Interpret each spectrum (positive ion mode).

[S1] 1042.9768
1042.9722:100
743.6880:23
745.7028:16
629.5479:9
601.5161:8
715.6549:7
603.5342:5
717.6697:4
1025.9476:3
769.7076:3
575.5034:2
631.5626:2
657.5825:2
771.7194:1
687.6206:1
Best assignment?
Best ion formula, uncertain: C67H128NO6+. RT 11.8 min.
Fragment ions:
- 575.5034 C37H67O4+
- 601.5161 C39H69O4+
- 603.5342 C39H71O4+
- 629.5479 C41H73O4+
- 631.5626 C41H75O4+
- 657.5825 C43H77O4+
- 743.6880 C49H91O4+
- 745.7028 C49H93O4+
- 769.7076 C51H93O4+
- 771.7194 C51H95O4+
- 1025.9476 C67H125O6+ loss of NH3
- 1042.9722 precursor

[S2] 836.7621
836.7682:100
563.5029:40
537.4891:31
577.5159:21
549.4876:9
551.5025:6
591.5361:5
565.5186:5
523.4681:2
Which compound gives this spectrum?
Likely formula C52H98O6 ([M+NH4]+, ion C52H102NO6+). Class: Glycerolipids. RT 17.1 min.
Fragment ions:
- 537.4891 C34H65O4+
- 549.4876 C35H65O4+
- 551.5025 C35H67O4+
- 563.5029 C36H67O4+
- 565.5186 C36H69O4+
- 577.5159 C37H69O4+
- 591.5361 C38H71O4+
- 836.7682 precursor

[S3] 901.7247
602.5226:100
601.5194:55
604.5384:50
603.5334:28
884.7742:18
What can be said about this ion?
No confident match or formula. RT 16.9 min.

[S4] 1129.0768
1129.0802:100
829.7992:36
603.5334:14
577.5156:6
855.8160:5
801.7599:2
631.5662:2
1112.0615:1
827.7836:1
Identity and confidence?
Likely formula C73H138O6 ([M+NH4]+, ion C73H142NO6+). RT 13.4 min.
Fragment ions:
- 631.5662 C41H75O4+
- 827.7836 C55H103O4+
- 829.7992 C55H105O4+
- 855.8160 C57H107O4+
- 1112.0615 C73H139O6+ loss of NH3
- 1129.0802 precursor

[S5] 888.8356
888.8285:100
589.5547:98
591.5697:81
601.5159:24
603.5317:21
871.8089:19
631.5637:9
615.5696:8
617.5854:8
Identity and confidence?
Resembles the [M+NH4]+ spectrum of TG 56:2 (m/z 932.8641); the precursor differs by -C2H4O. 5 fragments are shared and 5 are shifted. That gives C57H106O5 ([M+NH4]+). Treat the relationship as a lead only. RT 11.0 min.
Fragment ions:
- 589.5547 C39H73O3+
- 591.5697 C39H75O3+
- 603.5317 C39H71O4+
- 615.5696 C41H75O3+
- 631.5637 C41H75O4+
- 888.8285 precursor

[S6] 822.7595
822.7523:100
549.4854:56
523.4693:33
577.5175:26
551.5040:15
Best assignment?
Likely formula C51H96O6 ([M+NH4]+, ion C51H100NO6+). Class: Glycerolipids. RT 11.0 min.
Fragment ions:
- 523.4693 C33H63O4+
- 549.4854 C35H65O4+
- 551.5040 C35H67O4+
- 577.5175 C37H69O4+
- 822.7523 precursor

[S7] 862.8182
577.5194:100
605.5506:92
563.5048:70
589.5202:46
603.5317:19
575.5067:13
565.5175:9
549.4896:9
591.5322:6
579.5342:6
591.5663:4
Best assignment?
Best ion formula, uncertain: C55H108NO5+. RT 11.1 min.
Fragment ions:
- 549.4896 C35H65O4+
- 563.5048 C36H67O4+
- 565.5175 C36H69O4+
- 577.5194 C37H69O4+
- 579.5342 C37H71O4+
- 591.5322 C38H71O4+
- 605.5506 C39H73O4+

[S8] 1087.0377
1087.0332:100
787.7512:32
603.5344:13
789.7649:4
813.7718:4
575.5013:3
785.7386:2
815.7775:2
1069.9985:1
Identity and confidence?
Likely formula C70H132O6 ([M+NH4]+, ion C70H136NO6+). Class: Glycerolipids. RT 12.7 min.
Fragment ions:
- 603.5344 C39H71O4+
- 785.7386 C52H97O4+
- 787.7512 C52H99O4+
- 789.7649 C52H101O4+
- 813.7718 C54H101O4+
- 1087.0332 precursor

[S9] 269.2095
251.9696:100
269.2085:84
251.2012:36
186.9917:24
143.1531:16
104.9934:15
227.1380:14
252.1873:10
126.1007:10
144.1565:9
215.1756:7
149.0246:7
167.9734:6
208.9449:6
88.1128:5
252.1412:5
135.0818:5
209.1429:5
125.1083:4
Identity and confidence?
Not annotated. RT 17.0 min.

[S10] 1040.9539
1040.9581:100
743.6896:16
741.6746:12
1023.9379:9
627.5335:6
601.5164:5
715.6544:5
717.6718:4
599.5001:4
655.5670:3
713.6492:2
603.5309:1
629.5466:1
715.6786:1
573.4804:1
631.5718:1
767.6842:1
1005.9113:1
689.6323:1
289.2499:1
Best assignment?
Likely formula C67H122O6 ([M+NH4]+, ion C67H126NO6+). RT 11.5 min.
Fragment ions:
- 599.5001 C39H67O4+
- 601.5164 C39H69O4+
- 603.5309 C39H71O4+
- 627.5335 C41H71O4+
- 629.5466 C41H73O4+
- 655.5670 C43H75O4+
- 713.6492 C47H85O4+
- 715.6786 C44H91O6+
- 717.6718 C47H89O4+
- 741.6746 C49H89O4+
- 743.6896 C49H91O4+
- 1023.9379 C67H123O6+ loss of NH3
- 1040.9581 precursor

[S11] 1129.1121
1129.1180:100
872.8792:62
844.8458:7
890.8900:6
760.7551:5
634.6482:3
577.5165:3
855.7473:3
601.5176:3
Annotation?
Not annotated. RT 12.3 min.

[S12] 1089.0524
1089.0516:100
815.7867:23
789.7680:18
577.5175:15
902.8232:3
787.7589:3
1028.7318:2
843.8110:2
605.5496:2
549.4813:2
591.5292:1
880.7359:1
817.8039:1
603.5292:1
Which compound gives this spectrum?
Best ion formula, uncertain: C70H138NO6+. RT 13.2 min.
Fragment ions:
- 605.5496 C39H73O4+
- 787.7589 C52H99O4+
- 789.7680 C52H101O4+
- 815.7867 C54H103O4+
- 817.8039 C54H105O4+
- 843.8110 C56H107O4+
- 1089.0516 precursor

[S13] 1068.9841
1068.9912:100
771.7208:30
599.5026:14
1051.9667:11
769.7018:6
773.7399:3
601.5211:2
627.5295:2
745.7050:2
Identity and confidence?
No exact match. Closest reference: TG 60:4 ([M+NH4]+ 984.8954), shifted by +84.0939 (+C6H12). (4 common, 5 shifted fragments) Formula C69H126O6, [M+NH4]+. Reads as C6H12 more (longer chain). The link is tentative. RT 11.9 min.
Fragment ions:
- 599.5026 C39H67O4+
- 601.5211 C39H69O4+
- 745.7050 C49H93O4+
- 769.7018 C51H93O4+
- 771.7208 C51H95O4+
- 773.7399 C51H97O4+
- 1068.9912 precursor

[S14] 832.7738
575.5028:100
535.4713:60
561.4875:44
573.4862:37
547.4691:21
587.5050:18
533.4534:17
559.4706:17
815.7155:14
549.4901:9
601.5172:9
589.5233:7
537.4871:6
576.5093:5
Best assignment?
Best formula C53H98O5 as [M+NH4]+; not identified further. RT 12.7 min.
Fragment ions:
- 533.4534 C34H61O4+
- 535.4713 C34H63O4+
- 537.4871 C34H65O4+
- 547.4691 C35H63O4+
- 549.4901 C35H65O4+
- 561.4875 C36H65O4+
- 575.5028 C37H67O4+
- 589.5233 C38H69O4+

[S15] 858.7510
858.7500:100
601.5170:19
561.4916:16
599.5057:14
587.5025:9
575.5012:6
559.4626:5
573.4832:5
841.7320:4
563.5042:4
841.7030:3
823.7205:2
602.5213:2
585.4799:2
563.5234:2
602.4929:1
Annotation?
Ion formula C54H100NO6+; adduct and structure open. RT 11.7 min.
Fragment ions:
- 559.4626 C35H61NO4+•
- 561.4916 C36H65O4+
- 563.5042 C36H67O4+
- 575.5012 C37H67O4+
- 587.5025 C38H67O4+
- 599.5057 C39H67O4+
- 601.5170 C39H69O4+
- 823.7205 C54H95O5+ loss of H2O + NH3
- 841.7320 C54H97O6+ loss of NH3
- 858.7500 precursor

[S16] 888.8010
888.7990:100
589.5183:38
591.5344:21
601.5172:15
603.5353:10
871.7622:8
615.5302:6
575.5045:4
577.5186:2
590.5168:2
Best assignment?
Ion formula C56H106NO6+; adduct and structure open. RT 11.5 min.
Fragment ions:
- 575.5045 C37H67O4+
- 577.5186 C37H69O4+
- 589.5183 C38H69O4+
- 590.5168 C37H68NO4+
- 591.5344 C38H71O4+
- 601.5172 C39H69O4+
- 603.5353 C39H71O4+
- 888.7990 precursor

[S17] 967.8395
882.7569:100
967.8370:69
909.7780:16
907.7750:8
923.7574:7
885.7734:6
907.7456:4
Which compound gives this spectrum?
Not annotated. RT 17.0 min.

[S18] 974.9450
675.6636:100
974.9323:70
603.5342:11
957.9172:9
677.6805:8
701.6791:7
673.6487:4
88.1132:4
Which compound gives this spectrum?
Best ion formula, uncertain: C63H124NO5+. RT 12.0 min.
Fragment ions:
- 673.6487 C45H85O3+
- 675.6636 C45H87O3+
- 677.6805 C45H89O3+
- 701.6791 C47H89O3+
- 957.9172 C63H121O5+ loss of NH3

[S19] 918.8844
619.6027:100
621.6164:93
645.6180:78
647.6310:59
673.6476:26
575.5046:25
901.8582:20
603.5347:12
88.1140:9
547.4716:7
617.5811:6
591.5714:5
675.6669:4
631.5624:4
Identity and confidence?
Ion formula C59H116NO5+; adduct and structure open. RT 11.4 min.
Fragment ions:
- 591.5714 C39H75O3+
- 619.6027 C41H79O3+
- 621.6164 C41H81O3+
- 645.6180 C43H81O3+
- 647.6310 C43H83O3+
- 673.6476 C45H85O3+
- 675.6669 C45H87O3+
- 901.8582 C59H113O5+ loss of NH3

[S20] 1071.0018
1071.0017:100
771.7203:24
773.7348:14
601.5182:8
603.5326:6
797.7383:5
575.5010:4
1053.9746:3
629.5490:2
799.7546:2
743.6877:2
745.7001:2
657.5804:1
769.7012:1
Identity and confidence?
Best ion formula, uncertain: C69H132NO6+. RT 12.1 min.
Fragment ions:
- 601.5182 C39H69O4+
- 603.5326 C39H71O4+
- 629.5490 C41H73O4+
- 657.5804 C43H77O4+
- 743.6877 C49H91O4+
- 771.7203 C51H95O4+
- 773.7348 C51H97O4+
- 797.7383 C53H97O4+
- 799.7546 C53H99O4+
- 1053.9746 C69H129O6+ loss of NH3
- 1071.0017 precursor

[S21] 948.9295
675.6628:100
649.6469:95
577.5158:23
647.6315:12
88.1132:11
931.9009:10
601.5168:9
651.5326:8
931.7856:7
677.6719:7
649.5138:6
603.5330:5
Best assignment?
Best ion formula, uncertain: C61H122NO5+. RT 12.0 min.
Fragment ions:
- 647.6315 C43H83O3+
- 649.6469 C43H85O3+
- 675.6628 C45H87O3+
- 931.9009 C61H119O5+ loss of NH3

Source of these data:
Source: Homo sapiens
Treatment: vehicle control (untreated)
Material: white adipose tissue
Method: positive ion mode
Dataset: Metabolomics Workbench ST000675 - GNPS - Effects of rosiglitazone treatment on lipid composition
